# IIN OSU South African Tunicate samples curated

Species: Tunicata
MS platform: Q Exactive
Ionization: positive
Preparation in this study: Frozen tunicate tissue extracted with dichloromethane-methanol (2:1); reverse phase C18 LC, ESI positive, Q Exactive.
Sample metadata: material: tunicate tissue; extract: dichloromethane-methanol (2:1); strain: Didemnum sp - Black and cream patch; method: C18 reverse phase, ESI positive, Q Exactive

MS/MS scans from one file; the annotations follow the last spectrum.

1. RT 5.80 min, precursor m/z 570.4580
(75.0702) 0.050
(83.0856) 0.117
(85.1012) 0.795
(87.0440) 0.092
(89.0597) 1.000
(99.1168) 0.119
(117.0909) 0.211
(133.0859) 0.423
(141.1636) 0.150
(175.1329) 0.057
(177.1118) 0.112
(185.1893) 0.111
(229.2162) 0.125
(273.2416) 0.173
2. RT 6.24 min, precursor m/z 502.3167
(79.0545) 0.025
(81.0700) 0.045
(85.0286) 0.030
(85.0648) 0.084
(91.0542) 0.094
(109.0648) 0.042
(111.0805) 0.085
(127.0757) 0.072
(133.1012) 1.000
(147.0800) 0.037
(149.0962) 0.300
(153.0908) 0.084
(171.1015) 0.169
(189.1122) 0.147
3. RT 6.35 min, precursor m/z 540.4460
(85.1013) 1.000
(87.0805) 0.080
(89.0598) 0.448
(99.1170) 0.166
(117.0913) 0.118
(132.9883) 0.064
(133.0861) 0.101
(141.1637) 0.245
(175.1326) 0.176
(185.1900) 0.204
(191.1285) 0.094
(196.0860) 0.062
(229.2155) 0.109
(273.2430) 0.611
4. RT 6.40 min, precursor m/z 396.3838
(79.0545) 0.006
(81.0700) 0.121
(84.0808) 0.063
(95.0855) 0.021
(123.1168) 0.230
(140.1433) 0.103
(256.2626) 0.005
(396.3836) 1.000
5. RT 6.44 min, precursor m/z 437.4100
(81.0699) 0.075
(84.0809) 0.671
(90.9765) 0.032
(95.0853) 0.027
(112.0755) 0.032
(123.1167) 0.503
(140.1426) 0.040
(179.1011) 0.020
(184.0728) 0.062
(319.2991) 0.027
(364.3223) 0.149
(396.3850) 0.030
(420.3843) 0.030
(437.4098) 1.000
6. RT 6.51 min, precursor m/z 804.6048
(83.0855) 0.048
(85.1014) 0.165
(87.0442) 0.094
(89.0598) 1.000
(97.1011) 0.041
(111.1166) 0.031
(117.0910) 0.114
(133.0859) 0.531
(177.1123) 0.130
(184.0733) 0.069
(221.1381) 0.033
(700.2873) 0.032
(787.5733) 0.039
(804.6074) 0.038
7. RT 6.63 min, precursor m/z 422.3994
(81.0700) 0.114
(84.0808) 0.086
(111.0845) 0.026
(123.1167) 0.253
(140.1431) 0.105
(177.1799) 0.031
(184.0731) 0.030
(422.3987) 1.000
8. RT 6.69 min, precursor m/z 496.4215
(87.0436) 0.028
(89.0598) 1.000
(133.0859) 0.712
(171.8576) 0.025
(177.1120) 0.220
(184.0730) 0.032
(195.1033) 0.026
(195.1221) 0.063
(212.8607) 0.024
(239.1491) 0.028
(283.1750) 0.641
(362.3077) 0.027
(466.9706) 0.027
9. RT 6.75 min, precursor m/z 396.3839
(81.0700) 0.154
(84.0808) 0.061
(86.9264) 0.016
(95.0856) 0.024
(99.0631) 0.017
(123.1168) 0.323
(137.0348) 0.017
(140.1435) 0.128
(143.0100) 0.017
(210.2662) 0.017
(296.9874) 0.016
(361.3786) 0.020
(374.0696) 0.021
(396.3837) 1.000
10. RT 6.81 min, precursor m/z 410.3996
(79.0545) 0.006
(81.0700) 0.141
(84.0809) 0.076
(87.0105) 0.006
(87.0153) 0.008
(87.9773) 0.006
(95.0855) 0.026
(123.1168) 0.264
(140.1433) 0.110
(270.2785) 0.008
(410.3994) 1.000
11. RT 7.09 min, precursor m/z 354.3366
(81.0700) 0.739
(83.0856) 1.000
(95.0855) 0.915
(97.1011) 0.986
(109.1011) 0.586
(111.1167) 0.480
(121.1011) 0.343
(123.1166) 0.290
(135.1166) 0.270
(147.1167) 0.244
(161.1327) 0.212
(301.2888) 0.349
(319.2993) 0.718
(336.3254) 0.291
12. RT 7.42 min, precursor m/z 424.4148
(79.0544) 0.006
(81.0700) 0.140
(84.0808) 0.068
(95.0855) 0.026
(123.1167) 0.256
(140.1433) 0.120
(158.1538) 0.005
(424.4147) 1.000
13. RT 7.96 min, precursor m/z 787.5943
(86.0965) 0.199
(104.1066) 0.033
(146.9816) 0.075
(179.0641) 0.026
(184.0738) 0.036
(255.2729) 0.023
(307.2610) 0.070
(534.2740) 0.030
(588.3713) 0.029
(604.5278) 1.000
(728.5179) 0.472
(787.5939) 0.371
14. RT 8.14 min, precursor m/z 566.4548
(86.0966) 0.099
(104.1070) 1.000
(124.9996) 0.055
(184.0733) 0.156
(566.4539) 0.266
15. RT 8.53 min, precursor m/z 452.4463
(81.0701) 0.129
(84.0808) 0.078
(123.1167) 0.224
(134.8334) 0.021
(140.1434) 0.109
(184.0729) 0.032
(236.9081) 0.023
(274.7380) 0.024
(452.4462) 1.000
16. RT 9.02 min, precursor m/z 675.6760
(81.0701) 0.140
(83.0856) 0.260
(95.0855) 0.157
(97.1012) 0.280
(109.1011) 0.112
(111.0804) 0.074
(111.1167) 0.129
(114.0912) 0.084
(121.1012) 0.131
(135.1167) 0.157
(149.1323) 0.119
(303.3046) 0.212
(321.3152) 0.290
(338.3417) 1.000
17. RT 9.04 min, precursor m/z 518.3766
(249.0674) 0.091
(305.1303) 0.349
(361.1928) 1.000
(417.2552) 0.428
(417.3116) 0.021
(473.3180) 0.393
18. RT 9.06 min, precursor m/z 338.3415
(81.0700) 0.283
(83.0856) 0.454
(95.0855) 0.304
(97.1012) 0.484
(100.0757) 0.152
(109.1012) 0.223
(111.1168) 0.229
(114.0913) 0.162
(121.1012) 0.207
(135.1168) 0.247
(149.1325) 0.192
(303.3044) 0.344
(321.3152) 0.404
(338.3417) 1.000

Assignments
1 (570.4580): Likely formula C29H60O9 ([M+NH4]+, ion C29H64NO9+). Likely class: Organooxygen compounds.
Assigned peaks: 273.2416 C16H33O3+; 229.2162 C14H29O2+; 185.1893 C12H25O+; 177.1118 C8H17O4+; 175.1329 C9H19O3+; 141.1636 C10H21+; 133.0859 C6H13O3+; 117.0909 C6H13O2+; 99.1168 C7H15+; 89.0597 C4H9O2+; 87.0440 C4H7O2+; 85.1012 C6H13+; 83.0856 C6H11+
2 (502.3167): C29H40O6, [M+NH4]+: CCCc1ccc(C2OC(C(O)CO)C3OC(c4ccc(CCC)cc4)OC(CCC)C3O2)cc1 or an isomer (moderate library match). Belongs to Benzenoids / Benzene and substituted derivatives.
Assigned peaks: 189.1122 C9H17O4+; 171.1015 C9H15O3+; 153.0908 C9H13O2+; 149.0962 C10H13O+; 147.0800 C10H11O+; 133.1012 C10H13+; 109.0648 C7H9O+; 91.0542 C7H7+; 85.0648 C5H9O+; 79.0545 C6H7+
3 (540.4460): Likely formula C28H58O8 ([M+NH4]+, ion C28H62NO8+). Likely class: Organooxygen compounds.
Assigned peaks: 273.2430 C16H33O3+; 229.2155 C14H29O2+; 191.1285 C9H19O4+; 185.1900 C12H25O+; 175.1326 C9H19O3+; 141.1637 C10H21+; 117.0913 C6H13O2+; 99.1170 C7H15+; 87.0805 C5H11O+; 85.1013 C6H13+
4 (396.3838): Likely formula C25H49NO2 ([M+H]+, ion C25H50NO2+). Likely class: Fatty Acyls.
Chance of each structure for C25H49NO2 [M+H]+: (2,2,6,6-tetramethylpiperidin-4-yl) hexadecanoate, CCCCCCCCCCCCCCCC(=O)OC1CC(C)(C)NC(C)(C)C1, p=0.46; something else, p=0.54
Assigned peaks: 396.3836 C25H50NO2+ (precursor); 140.1433 C9H18N+; 123.1168 C9H15+; 95.0855 C7H11+; 84.0808 C5H10N+; 81.0700 C6H9+
5 (437.4100): Likely formula C27H52N2O2 ([M+H]+, ion C27H53N2O2+).
Chance of each structure for C27H52N2O2 [M+H]+: CCCCCCCCCCCCCCCCC(=O)C(=O)NC1CC(C)(C)NC(C)(C)C1 (in silico), p=0.13; CCCCCCC(O)CC=CCCCCCCCC(=O)NC1CC(C)(C)NC(C)(C)C1 (in silico), p=0.07; something else, p=0.80
Assigned peaks: 437.4098 C27H53N2O2+ (precursor); 420.3843 C27H50NO2+ loss of NH3; 396.3850 C25H50NO2+ loss of C2H3N; 364.3223 C23H42NO2+ loss of C4H11N; 140.1426 C9H18N+; 123.1167 C9H15+; 112.0755 C6H10NO+; 95.0853 C7H11+; 84.0809 C5H10N+; 81.0699 C6H9+
6 (804.6048): Likely formula C40H82O14 ([M+NH4]+, ion C40H86NO14+). Likely class: Organooxygen compounds.
Chance of each structure for C40H82O14 [M+NH4]+: CCCCCCCCCCCCCCOCCOCCOCCOCCOCCOCCOCCOCCOCCOCCOCCOCCOCCO, p=0.49; something else, p=0.51
Assigned peaks: 804.6074 C40H86NO14+ (precursor); 177.1123 C8H17O4+; 133.0859 C6H13O3+; 117.0910 C6H13O2+; 97.1011 C7H13+; 89.0598 C4H9O2+; 87.0442 C4H7O2+; 85.1014 C6H13+; 83.0855 C6H11+
7 (422.3994): The ion is C27H52NO2+.
Chance of each structure for C27H51NO2 [M+H]+: (2,2,6,6-tetramethylpiperidin-4-yl) (Z)-octadec-9-enoate, CCCCCCCCC=CCCCCCCCC(=O)OC1CC(C)(C)NC(C)(C)C1, p=0.17; (2,2,6,6-tetramethylpiperidin-4-yl) octadec-2-enoate, CCCCCCCCCCCCCCCC=CC(=O)OC1CC(C)(C)NC(C)(C)C1, p=0.09; something else, p=0.74
Assigned peaks: 422.3987 C27H52NO2+ (precursor); 140.1431 C9H18N+; 123.1167 C9H15+; 84.0808 C5H10N+; 81.0700 C6H9+
8 (496.4215): Likely formula C26H54O7 ([M+NH4]+, ion C26H58NO7+). Likely class: Organooxygen compounds.
Chance of each structure for C26H54O7 [M+NH4]+: 3,6,9,12,15,18-Hexaoxadotriacontan-1-ol, CCCCCCCCCCCCCCOCCOCCOCCOCCOCCOCCO, p=0.30; CCCCCCCCCCCCC(C)OCCOCCOCCOCCOCCOCCO (in silico), p=0.07; something else, p=0.63
Assigned peaks: 283.1750 C12H27O7+; 195.1221 C8H19O5+
9 (396.3839): Likely formula C25H49NO2 ([M+H]+, ion C25H50NO2+). Likely class: Fatty Acyls.
Chance of each structure for C25H49NO2 [M+H]+: (2,2,6,6-tetramethylpiperidin-4-yl) hexadecanoate, CCCCCCCCCCCCCCCC(=O)OC1CC(C)(C)NC(C)(C)C1, p=0.46; something else, p=0.54
Assigned peaks: 396.3837 C25H50NO2+ (precursor); 140.1435 C9H18N+; 123.1168 C9H15+; 95.0856 C7H11+; 84.0808 C5H10N+; 81.0700 C6H9+
10 (410.3996): Likely formula C26H51NO2 ([M+H]+, ion C26H52NO2+). Likely class: Fatty Acyls.
Chance of each structure for C26H51NO2 [M+H]+: (2,2,6,6-tetramethylpiperidin-4-yl) heptadecanoate, CCCCCCCCCCCCCCCCC(=O)OC1CC(C)(C)NC(C)(C)C1, p=0.44; CCCCCCCCC(CCCCCC)CC(=O)OC1CC(C)(C)NC(C)(C)C1 (in silico), p=0.03; something else, p=0.53
Assigned peaks: 410.3994 C26H52NO2+ (precursor); 140.1433 C9H18N+; 123.1168 C9H15+; 95.0855 C7H11+; 84.0809 C5H10N+; 81.0700 C6H9+
11 (354.3366): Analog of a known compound (NCCCCCCCCCCCCCCCC(=O)C1CCCCC1); mass difference +15.9949, +O. Formula C22H43NO2, [M+H]+. The scaffold is a hypothesis.
Assigned peaks: 319.2993 C22H39O+ loss of H2O + NH3; 135.1166 C10H15+; 123.1166 C9H15+; 121.1011 C9H13+; 111.1167 C8H15+; 109.1011 C8H13+; 97.1011 C7H13+; 95.0855 C7H11+; 83.0856 C6H11+; 81.0700 C6H9+
12 (424.4148): Likely formula C27H53NO2 ([M+H]+, ion C27H54NO2+). Likely class: Fatty Acyls.
Chance of each structure for C27H53NO2 [M+H]+: (2,2,6,6-tetramethylpiperidin-4-yl) octadecanoate, CCCCCCCCCCCCCCCCCC(=O)OC1CC(C)(C)NC(C)(C)C1, p=0.49; CC(CCC(C(=O)OC1CC(C)(C)NC(C)(C)C1)C(C)CC(C)(C)C)CC(C)(C)C, p=0.07; something else, p=0.44
Assigned peaks: 424.4147 C27H54NO2+ (precursor); 140.1433 C9H18N+; 123.1167 C9H15+; 95.0855 C7H11+; 84.0808 C5H10N+; 81.0700 C6H9+
13 (787.5943): Unknown.
14 (566.4548): The ion is C30H65NO6P+. Likely class: Glycerophospholipids.
Assigned peaks: 566.4539 C30H65NO6P+ (precursor); 184.0733 C5H15NO4P+; 124.9996 C2H6O4P+; 104.1070 C5H14NO+; 86.0966 C5H12N+
15 (452.4463): Likely formula C29H57NO2 ([M+H]+, ion C29H58NO2+). Likely class: Fatty Acyls.
Chance of each structure for C29H57NO2 [M+H]+: (2,2,6,6-tetramethylpiperidin-4-yl) icosanoate, CCCCCCCCCCCCCCCCCCCC(=O)OC1CC(C)(C)NC(C)(C)C1, p=0.46; something else, p=0.54
Assigned peaks: 452.4462 C29H58NO2+ (precursor); 140.1434 C9H18N+; 123.1167 C9H15+; 84.0808 C5H10N+; 81.0701 C6H9+
16 (675.6760): The ion is C44H87N2O2+. Likely class: Fatty Acyls.
Assigned peaks: 338.3417 C22H44NO+; 321.3152 C22H41O+; 303.3046 C22H39+; 149.1323 C11H17+; 135.1167 C10H15+; 121.1012 C9H13+; 114.0912 C6H12NO+; 111.1167 C8H15+; 111.0804 C7H11O+; 109.1011 C8H13+; 97.1012 C7H13+; 95.0855 C7H11+; 83.0856 C6H11+; 81.0701 C6H9+
17 (518.3766): Unassigned.
18 (338.3415): The ion is C22H44NO+. Likely class: Fatty Acyls. Possibly formed in the source.
Assigned peaks: 338.3417 C22H44NO+ (precursor); 321.3152 C22H41O+ loss of NH3; 303.3044 C22H39+ loss of H2O + NH3; 149.1325 C11H17+ loss of C11H27NO; 135.1168 C10H15+; 121.1012 C9H13+; 114.0913 C6H12NO+; 111.1168 C8H15+; 109.1012 C8H13+; 100.0757 C5H10NO+; 97.1012 C7H13+; 95.0855 C7H11+; 83.0856 C6H11+; 81.0700 C6H9+
